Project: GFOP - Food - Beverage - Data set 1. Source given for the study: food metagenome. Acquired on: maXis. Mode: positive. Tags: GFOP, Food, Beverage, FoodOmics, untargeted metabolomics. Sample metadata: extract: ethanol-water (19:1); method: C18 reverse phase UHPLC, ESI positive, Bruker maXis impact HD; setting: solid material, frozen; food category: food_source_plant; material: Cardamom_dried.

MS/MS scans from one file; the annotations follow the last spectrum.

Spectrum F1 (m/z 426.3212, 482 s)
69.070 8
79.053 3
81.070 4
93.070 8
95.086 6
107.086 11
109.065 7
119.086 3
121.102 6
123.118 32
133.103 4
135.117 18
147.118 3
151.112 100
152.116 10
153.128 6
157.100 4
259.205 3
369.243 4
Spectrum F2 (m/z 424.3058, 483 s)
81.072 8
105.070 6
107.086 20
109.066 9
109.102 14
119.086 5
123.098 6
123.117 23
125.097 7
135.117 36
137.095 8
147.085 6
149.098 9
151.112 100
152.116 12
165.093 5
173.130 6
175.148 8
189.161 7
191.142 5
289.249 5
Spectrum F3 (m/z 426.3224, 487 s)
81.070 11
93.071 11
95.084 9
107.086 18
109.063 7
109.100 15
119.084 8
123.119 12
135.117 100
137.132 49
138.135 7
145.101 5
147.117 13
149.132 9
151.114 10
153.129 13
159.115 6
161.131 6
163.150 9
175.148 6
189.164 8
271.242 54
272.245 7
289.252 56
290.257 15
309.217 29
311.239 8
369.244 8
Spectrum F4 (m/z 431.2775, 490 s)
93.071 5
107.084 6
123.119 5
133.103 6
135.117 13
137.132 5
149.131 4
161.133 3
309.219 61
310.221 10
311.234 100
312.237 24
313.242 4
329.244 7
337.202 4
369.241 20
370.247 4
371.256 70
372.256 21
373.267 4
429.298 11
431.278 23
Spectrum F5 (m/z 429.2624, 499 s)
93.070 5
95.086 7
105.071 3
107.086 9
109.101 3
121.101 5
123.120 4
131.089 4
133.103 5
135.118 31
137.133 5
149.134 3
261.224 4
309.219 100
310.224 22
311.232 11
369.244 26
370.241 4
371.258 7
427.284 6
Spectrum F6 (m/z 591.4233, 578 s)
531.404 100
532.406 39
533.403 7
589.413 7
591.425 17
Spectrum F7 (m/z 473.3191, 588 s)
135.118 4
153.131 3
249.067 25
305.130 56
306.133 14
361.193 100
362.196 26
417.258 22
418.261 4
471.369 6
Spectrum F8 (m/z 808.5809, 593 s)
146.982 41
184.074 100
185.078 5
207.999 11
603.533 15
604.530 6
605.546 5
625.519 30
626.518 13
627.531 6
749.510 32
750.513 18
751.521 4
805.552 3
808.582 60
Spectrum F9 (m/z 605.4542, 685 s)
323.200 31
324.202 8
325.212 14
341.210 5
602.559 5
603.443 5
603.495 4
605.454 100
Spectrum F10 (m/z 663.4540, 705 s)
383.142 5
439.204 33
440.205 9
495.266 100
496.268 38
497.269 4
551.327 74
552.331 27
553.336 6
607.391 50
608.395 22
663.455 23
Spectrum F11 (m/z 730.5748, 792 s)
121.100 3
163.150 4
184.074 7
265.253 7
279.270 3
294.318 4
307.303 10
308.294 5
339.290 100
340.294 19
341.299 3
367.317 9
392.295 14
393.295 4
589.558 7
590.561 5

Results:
F1 (426.3212): C24H44NO5+; most likely C24H40O5 as [M+NH4]+. No structure assigned.
Assigned peaks: 69.070 C5H9+; 81.070 C6H9+; 93.070 C7H9+; 95.086 C7H11+; 107.086 C8H11+; 109.065 C7H9O+
F2 (424.3058): Composition C24H42NO5+; not identified further. (p = 0.96).
Assigned peaks: 105.070 C8H9+; 107.086 C8H11+; 109.102 C8H13+; 119.086 C9H11+; 125.097 C8H13O+; 175.148 C13H19+
F3 (426.3224): C24H44NO5+; most likely C24H40O5 as [M+NH4]+. No structure assigned. (p = 0.97).
Assigned peaks: 81.070 C6H9+; 93.071 C7H9+; 107.086 C8H11+; 137.132 C10H17+; 145.101 C11H13+; 147.117 C11H15+; 149.132 C11H17+; 163.150 C12H19+; 175.148 C13H19+; 189.164 C14H21+; 289.252 C20H33O+ (C4H11NO4 lost); 311.239 C22H31O+ (C2H13NO4 lost)
F4 (431.2775): C24H40NaO5+; most likely C24H40O5 as [M+Na]+. No structure assigned. (p = 0.97).
Assigned peaks: 137.132 C10H17+; 309.219 C20H30NaO+ (C4H10O4 lost); 311.234 C20H32NaO+ (C4H8O4 lost); 369.241 C22H34NaO3+ (C2H6O2 lost); 371.256 C22H36NaO3+ (C2H4O2 lost); 431.278 precursor
F5 (429.2624): C24H38NaO5+; most likely C24H38O5 as [M+Na]+. No structure assigned.
Assigned peaks: 93.070 C7H9+; 95.086 C7H11+; 107.086 C8H11+; 137.133 C10H17+; 309.219 C20H30NaO+ (C4H8O4 lost); 369.244 C24H33O3+ (H5NaO2 lost)
F6 (591.4233): Composition C33H60NaO7+; not identified further. (p = 0.97).
Assigned peaks: 531.404 C31H56NaO5+ (C2H4O2 lost); 591.425 precursor
F7 (473.3191): C29H46O3P+; most likely C29H45O3P as [M+H]+. No structure assigned. (p = 0.94).
Ranked candidates for C29H45O3P [M+H]+: CC(C)(C)c1ccc(OP(C)(=O)Oc2ccc(C(C)(C)C)cc2C(C)(C)C)c(C(C)(C)C)c1 25%; bis(2,4-ditert-butylphenyl) methyl phosphite, COP(Oc1ccc(C(C)(C)C)cc1C(C)(C)C)Oc1ccc(C(C)(C)C)cc1C(C)(C)C 14%; Cc1cc(C(C)(C)C)c(OP(O)Oc2ccc(C(C)(C)C)cc2C(C)(C)C)c(C(C)(C)C)c1 11%; something else 50%
Assigned peaks: 249.067 C13H14O3P+; 305.130 C17H22O3P+ (C12H24 lost); 361.193 C21H30O3P+ (C8H16 lost); 417.258 C25H38O3P+ (C4H8 lost)
F8 (808.5809): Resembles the [M+Na]+ spectrum of PC 36:1 (m/z 810.5983); the precursor differs by -H2. (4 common, 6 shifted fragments) Ion C44H84NNaO8P+, neutral C44H84NO8P. The formula is firmer than the structure.
Assigned peaks: 146.982 C2H5NaO4P+; 603.533 C37H72NaO4+; 749.510 C41H75NaO8P+ (C3H9N lost); 808.582 precursor
F9 (605.4542): C38H62NaO4+; most likely C38H62O4 as [M+Na]+. No structure assigned.
Assigned peaks: 323.200 C20H28NaO2+; 341.210 C20H30NaO3+; 605.454 precursor
F10 (663.4540): [M+H]+ of Tris(2,4-di-tert-butylphenyl)phosphate (C42H63O4P); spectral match. CC(C)(C)c1ccc(OP(=O)(Oc2ccc(C(C)(C)C)cc2C(C)(C)C)Oc2ccc(C(C)(C)C)cc2C(C)(C)C)c(C(C)(C)C)c1.
Assigned peaks: 383.142 C22H24O4P+; 439.204 C26H32O4P+; 495.266 C30H40O4P+ (C12H24 lost); 607.391 C38H56O4P+ (C4H8 lost); 663.455 precursor
F11 (730.5748): Composition C41H81NO7P+; not identified further.
Assigned peaks: 184.074 C5H15NO4P+; 265.253 C18H33O+; 339.290 C21H39O3+; 589.558 C39H73O3+ (C2H8NO4P lost)
